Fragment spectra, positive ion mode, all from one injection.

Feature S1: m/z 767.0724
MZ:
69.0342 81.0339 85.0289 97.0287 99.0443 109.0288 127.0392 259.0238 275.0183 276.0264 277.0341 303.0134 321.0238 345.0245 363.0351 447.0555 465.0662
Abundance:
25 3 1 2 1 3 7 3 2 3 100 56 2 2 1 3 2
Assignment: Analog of Pedunculagin (O=CC1OC(=O)c2cc(O)c(O)c(O)c2-c2c(cc(O)c(O)c2O)C(=O)OC1C1OC(=O)c2cc(O)c(O)c(O)c2-c2c(cc(O)c(O)c2O)C(=O)OCC1O); mass difference -18.0106, -H2O. Ion formula C34H23O21+. Likely change: water lost: an anhydro form, or an in-source dehydration ion of the same compound. Treat the relationship as a lead only. Elutes at 4.0 min.
Assigned peaks: 69.0342 C4H5O+; 81.0339 C5H5O+; 109.0288 C6H5O2+; 259.0238 C13H7O6+; 275.0183 C13H7O7+; 277.0341 C13H9O7+; 321.0238 C14H9O9+; 447.0555 C20H15O12+

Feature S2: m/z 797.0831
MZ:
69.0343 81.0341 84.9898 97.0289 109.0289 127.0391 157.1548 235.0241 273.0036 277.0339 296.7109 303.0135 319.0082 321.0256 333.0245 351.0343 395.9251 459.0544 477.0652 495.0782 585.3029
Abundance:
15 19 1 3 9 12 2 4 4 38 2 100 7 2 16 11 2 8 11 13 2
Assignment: Composition C35H25O22+; not identified further. Class: Tannins. (p = 0.96). Elutes at 3.9 min.
Assigned peaks: 69.0343 C4H5O+; 81.0341 C5H5O+; 109.0289 C6H5O2+; 277.0339 C13H9O7+; 333.0245 C15H9O9+; 351.0343 C15H11O10+; 459.0544 C21H15O12+; 477.0652 C21H17O13+

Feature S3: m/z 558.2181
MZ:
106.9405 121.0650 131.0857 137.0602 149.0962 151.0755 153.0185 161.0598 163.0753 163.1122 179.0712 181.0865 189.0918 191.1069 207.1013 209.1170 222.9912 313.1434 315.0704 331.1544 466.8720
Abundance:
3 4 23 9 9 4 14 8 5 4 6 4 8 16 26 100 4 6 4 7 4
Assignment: Likely formula C25H32O13 ([M+NH4]+, ion C25H36NO13+). Class: Fatty Acyls. (p = 0.95). Elutes at 4.0 min.
Chance of each structure for C25H32O13 [M+NH4]+: 24% O=C(O)CC1CCC(=O)C1CC=CCCOC1OC(COC(=O)c2cc(O)c(O)c(O)c2)C(O)C(O)C1O; 22% CC(C=CCC1C(=O)CCC1CC(=O)O)OC1OC(COC(=O)c2cc(O)c(O)c(O)c2)C(O)C(O)C1O; 54% none of these
Assigned peaks: 131.0857 C10H11+; 137.0602 C8H9O2+; 149.0962 C10H13O+; 153.0185 C7H5O4+; 161.0598 C10H9O2+; 163.0753 C10H11O2+; 163.1122 C11H15O+; 179.0712 C10H11O3+; 181.0865 C10H13O3+; 189.0918 C12H13O2+; 191.1069 C12H15O2+; 207.1013 C12H15O3+; 209.1170 C12H17O3+; 313.1434 C19H21O4+; 315.0704 C13H15O9+; 331.1544 C19H23O5+

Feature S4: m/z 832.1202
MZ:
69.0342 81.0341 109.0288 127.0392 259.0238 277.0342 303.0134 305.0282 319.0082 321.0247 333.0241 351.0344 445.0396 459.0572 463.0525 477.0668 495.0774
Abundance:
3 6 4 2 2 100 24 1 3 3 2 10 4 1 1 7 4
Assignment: Level 3: related to the [M+NH4]+ ion of Pedunculagin, O=CC1OC(=O)c2cc(O)c(O)c(O)c2-c2c(cc(O)c(O)c2O)C(=O)OC1C1OC(=O)c2cc(O)c(O)c(O)c2-c2c(cc(O)c(O)c2O)C(=O)OCC1O, with +CH2O (+30.0106 Da). Ion C35H30NO23+, neutral C35H26O23. The scaffold is a hypothesis. Elutes at 3.9 min.
Assigned peaks: 81.0341 C5H5O+; 259.0238 C13H7O6+; 277.0342 C13H9O7+; 305.0282 C14H9O8+; 333.0241 C15H9O9+; 495.0774 C21H19O14+

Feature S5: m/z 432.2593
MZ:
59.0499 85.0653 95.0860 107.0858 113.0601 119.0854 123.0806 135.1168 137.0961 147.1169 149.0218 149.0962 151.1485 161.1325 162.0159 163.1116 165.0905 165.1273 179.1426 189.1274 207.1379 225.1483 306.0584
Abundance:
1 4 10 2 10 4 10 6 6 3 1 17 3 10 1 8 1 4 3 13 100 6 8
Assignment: Likely formula C21H34O8 ([M+NH4]+, ion C21H38NO8+). (p = 0.95). Elutes at 3.9 min.
Assigned peaks: 95.0860 C7H11+; 113.0601 C6H9O2+; 119.0854 C9H11+; 123.0806 C8H11O+; 135.1168 C10H15+; 137.0961 C9H13O+; 149.0962 C10H13O+; 161.1325 C12H17+; 163.1116 C11H15O+; 189.1274 C13H17O+; 207.1379 C13H19O2+; 225.1483 C13H21O3+

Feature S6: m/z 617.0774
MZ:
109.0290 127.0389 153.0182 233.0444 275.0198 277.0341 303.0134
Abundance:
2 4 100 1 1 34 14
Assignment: Composition C27H21O17+; not identified further. Class: Tannins. (p = 0.99). Elutes at 4.0 min.
Assigned peaks: 153.0182 C7H5O4+; 277.0341 C13H9O7+

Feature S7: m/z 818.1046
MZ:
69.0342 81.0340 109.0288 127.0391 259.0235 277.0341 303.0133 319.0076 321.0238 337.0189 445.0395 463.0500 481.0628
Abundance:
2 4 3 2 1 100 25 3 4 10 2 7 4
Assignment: Likely formula C34H24O23 ([M+NH4]+, ion C34H28NO23+). Class: Tannins. (p = 0.97). Elutes at 4.0 min.
Assigned peaks: 81.0340 C5H5O+; 277.0341 C13H9O7+; 321.0238 C14H9O9+; 337.0189 C14H9O10+; 463.0500 C20H15O13+

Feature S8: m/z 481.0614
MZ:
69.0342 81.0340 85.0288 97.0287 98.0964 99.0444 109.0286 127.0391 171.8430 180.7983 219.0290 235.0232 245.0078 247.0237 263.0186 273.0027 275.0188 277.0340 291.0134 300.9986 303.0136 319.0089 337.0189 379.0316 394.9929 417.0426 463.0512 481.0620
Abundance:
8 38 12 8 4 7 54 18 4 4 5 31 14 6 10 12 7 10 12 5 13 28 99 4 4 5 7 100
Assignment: Composition C20H17O14+; not identified further. Class: Tannins. (p = 0.96). Elutes at 4.0 min.
Assigned peaks: 69.0342 C4H5O+; 81.0340 C5H5O+; 85.0288 C4H5O2+; 97.0287 C5H5O2+; 99.0444 C5H7O2+; 109.0286 C6H5O2+; 219.0290 C11H7O5+; 235.0232 C11H7O6+; 247.0237 C12H7O6+; 263.0186 C12H7O7+; 275.0188 C13H7O7+; 277.0340 C13H9O7+; 291.0134 C13H7O8+; 337.0189 C14H9O10+; 463.0512 C20H15O13+ (loss of H2O); 481.0620 C20H17O14+ precursor

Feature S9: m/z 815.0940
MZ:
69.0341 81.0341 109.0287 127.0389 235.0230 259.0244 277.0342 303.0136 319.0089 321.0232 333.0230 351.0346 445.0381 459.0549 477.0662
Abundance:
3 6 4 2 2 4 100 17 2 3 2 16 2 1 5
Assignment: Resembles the [M+H]+ spectrum of Pedunculagin (O=CC1OC(=O)c2cc(O)c(O)c(O)c2-c2c(cc(O)c(O)c2O)C(=O)OC1C1OC(=O)c2cc(O)c(O)c(O)c2-c2c(cc(O)c(O)c2O)C(=O)OCC1O, m/z 785.0832); the precursor differs by +CH2O. So [M+H]+ of C35H26O23. The formula is firmer than the structure. Elutes at 3.9 min.
Assigned peaks: 69.0341 C4H5O+; 81.0341 C5H5O+; 259.0244 C13H7O6+; 277.0342 C13H9O7+; 321.0232 C14H9O9+; 333.0230 C15H9O9+; 351.0346 C15H11O10+; 477.0662 C21H17O13+

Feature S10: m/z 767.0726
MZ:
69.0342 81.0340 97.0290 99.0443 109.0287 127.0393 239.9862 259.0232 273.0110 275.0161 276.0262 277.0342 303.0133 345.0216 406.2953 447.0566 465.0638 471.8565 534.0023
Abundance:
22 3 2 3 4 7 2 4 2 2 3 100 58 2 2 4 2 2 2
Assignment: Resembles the [M+H]+ spectrum of Pedunculagin (O=CC1OC(=O)c2cc(O)c(O)c(O)c2-c2c(cc(O)c(O)c2O)C(=O)OC1C1OC(=O)c2cc(O)c(O)c(O)c2-c2c(cc(O)c(O)c2O)C(=O)OCC1O, m/z 785.0832); the precursor differs by -H2O. That gives C34H23O21+. Most simply water lost: an anhydro form, or an in-source dehydration ion of the same compound, position undetermined. The formula is firmer than the structure. Elutes at 4.0 min.
Assigned peaks: 69.0342 C4H5O+; 81.0340 C5H5O+; 109.0287 C6H5O2+; 259.0232 C13H7O6+; 277.0342 C13H9O7+; 447.0566 C20H15O12+

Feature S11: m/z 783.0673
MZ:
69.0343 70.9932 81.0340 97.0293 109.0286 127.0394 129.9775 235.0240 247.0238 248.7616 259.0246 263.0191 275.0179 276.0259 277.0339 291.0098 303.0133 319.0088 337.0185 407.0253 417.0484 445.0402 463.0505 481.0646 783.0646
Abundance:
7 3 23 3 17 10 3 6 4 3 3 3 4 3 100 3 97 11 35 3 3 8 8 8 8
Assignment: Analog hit: Pedunculagin | O=CC1OC(=O)c2cc(O)c(O)c(O)c2-c2c(cc(O)c(O)c2O)C(=O)OC1C1OC(=O)c2cc(O)c(O)c(O)c2-c2c(cc(O)c(O)c2O)C(=O)OCC1O | [M+H]+ | delta -2.0157 | -H2. Ion C34H23O22+, neutral C34H22O22. The scaffold is a hypothesis. Elutes at 4.0 min.
Assigned peaks: 69.0343 C4H5O+; 81.0340 C5H5O+; 247.0238 C12H7O6+; 259.0246 C13H7O6+; 275.0179 C13H7O7+; 277.0339 C13H9O7+; 445.0402 C20H13O12+; 463.0505 C20H15O13+; 783.0646 C34H23O22+ precursor

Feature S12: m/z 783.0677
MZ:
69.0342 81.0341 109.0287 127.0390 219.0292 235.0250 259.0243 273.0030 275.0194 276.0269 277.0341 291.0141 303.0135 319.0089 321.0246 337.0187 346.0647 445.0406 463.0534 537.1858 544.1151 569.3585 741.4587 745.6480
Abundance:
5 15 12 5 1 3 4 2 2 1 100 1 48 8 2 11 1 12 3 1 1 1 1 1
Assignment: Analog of Pedunculagin (O=CC1OC(=O)c2cc(O)c(O)c(O)c2-c2c(cc(O)c(O)c2O)C(=O)OC1C1OC(=O)c2cc(O)c(O)c(O)c2-c2c(cc(O)c(O)c2O)C(=O)OCC1O); mass difference -2.0157, -H2. Likely C34H22O22, observed as [M+H]+. Suggests two fewer hydrogens (one more ring or double bond). The scaffold is a hypothesis. Elutes at 3.9 min.
Assigned peaks: 69.0342 C4H5O+; 81.0341 C5H5O+; 259.0243 C13H7O6+; 275.0194 C13H7O7+; 277.0341 C13H9O7+; 321.0246 C14H9O9+; 445.0406 C20H13O12+

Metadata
Source: Punica granatum
MS platform: Orbitrap Fusion
Setting: botanical garden, adult live plants
Material: leaf
Title: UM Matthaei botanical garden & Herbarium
